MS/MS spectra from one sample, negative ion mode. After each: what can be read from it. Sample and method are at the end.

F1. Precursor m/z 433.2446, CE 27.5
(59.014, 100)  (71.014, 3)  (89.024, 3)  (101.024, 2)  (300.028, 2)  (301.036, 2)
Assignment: Ion formula C21H37O9-; adduct and structure open. Confidence 0.99.
Annotated peaks: m/z 59.014 C2H3O2-

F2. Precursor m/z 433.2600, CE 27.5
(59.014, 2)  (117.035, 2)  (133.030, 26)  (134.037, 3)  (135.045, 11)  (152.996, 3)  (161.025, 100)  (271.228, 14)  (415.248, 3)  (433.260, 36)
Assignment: Ion C25H37O6-, likely [M-H]- of C25H38O6; structure open. Class: Cinnamic acids and derivatives. Confidence 0.99.
Chance of each structure for C25H38O6 [M-H]-: O=C(O)CCCCCCCCCCCCCCCOC(=O)C=Cc1ccc(O)c(O)c1 (in silico), p=15%; none of these, p=85%
Annotated peaks: m/z 133.030 C8H5O2-; m/z 135.045 C8H7O2-; m/z 161.025 C9H5O3-; m/z 271.228 C16H31O3-; m/z 433.260 C25H37O6- precursor

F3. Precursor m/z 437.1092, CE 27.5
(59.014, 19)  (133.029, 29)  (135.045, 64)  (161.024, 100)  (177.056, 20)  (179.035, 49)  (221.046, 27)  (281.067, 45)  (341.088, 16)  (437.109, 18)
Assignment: Ion C20H21O11-, likely [M-H]- of C20H22O11; structure open. Confidence 0.97.
Annotated peaks: m/z 59.014 C2H3O2-; m/z 133.029 C8H5O2-; m/z 135.045 C8H7O2-; m/z 161.024 C9H5O3-; m/z 177.056 C10H9O3-; m/z 179.035 C9H7O4-; m/z 221.046 C11H9O5-; m/z 281.067 C13H13O7-; m/z 341.088 C15H17O9-; m/z 437.109 C20H21O11- precursor

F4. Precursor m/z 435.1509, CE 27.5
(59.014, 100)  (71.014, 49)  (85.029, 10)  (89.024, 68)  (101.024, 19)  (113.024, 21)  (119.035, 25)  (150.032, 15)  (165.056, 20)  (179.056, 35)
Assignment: Ion formula C18H27O12-; adduct and structure open. Confidence 1.00.
Annotated peaks: m/z 59.014 C2H3O2-; m/z 71.014 C3H3O2-; m/z 85.029 C4H5O2-; m/z 89.024 C3H5O3-; m/z 101.024 C4H5O3-; m/z 113.024 C5H5O3-; m/z 119.035 C4H7O4-; m/z 150.032 C8H6O3-•; m/z 165.056 C9H9O3-; m/z 179.056 C6H11O6-

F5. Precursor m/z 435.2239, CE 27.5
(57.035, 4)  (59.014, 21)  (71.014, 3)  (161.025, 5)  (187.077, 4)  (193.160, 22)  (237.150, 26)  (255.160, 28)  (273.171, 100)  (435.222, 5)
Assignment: Ion formula C20H35O10-; adduct and structure open. Class: Fatty Acyls. Confidence 0.99.
Annotated peaks: m/z 57.035 C3H5O-; m/z 59.014 C2H3O2-; m/z 161.025 C9H5O3-; m/z 187.077 C12H11O2-; m/z 193.160 C13H21O-; m/z 237.150 C14H21O3-; m/z 255.160 C14H23O4-; m/z 273.171 C14H25O5-; m/z 435.222 C20H35O10- precursor

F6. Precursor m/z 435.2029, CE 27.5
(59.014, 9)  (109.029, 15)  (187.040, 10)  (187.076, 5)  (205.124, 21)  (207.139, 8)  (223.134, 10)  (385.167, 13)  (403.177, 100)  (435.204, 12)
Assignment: Ion C23H31O8-, likely [M-H]- of C23H32O8; structure open. Confidence 0.99.
Annotated peaks: m/z 59.014 C2H3O2-; m/z 109.029 C6H5O2-; m/z 187.040 C11H7O3-; m/z 187.076 C12H11O2-; m/z 205.124 C13H17O2-; m/z 207.139 C13H19O2-; m/z 223.134 C13H19O3-; m/z 385.167 C22H25O6-; m/z 403.177 C22H27O7-; m/z 435.204 C23H31O8- precursor

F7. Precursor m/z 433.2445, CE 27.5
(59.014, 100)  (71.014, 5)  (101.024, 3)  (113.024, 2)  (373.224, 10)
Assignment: Ion formula C21H37O9-; adduct and structure open. Confidence 0.99.
Annotated peaks: m/z 59.014 C2H3O2-; m/z 71.014 C3H3O2-; m/z 373.224 C19H33O7-

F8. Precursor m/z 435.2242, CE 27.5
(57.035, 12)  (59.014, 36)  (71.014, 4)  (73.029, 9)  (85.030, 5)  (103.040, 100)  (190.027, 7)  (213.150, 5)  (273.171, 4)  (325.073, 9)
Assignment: Ion formula C20H35O10-; adduct and structure open. Confidence 1.00.
Annotated peaks: m/z 57.035 C3H5O-; m/z 59.014 C2H3O2-; m/z 73.029 C3H5O2-; m/z 85.030 C4H5O2-; m/z 103.040 C4H7O3-; m/z 213.150 C12H21O3-

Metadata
Source given for the study: Alsophila spinulosa
Acquired on: Q Exactive
Data set: Reference metabolome of Alsophila spinulosa, several tissues, redundant spectra removed
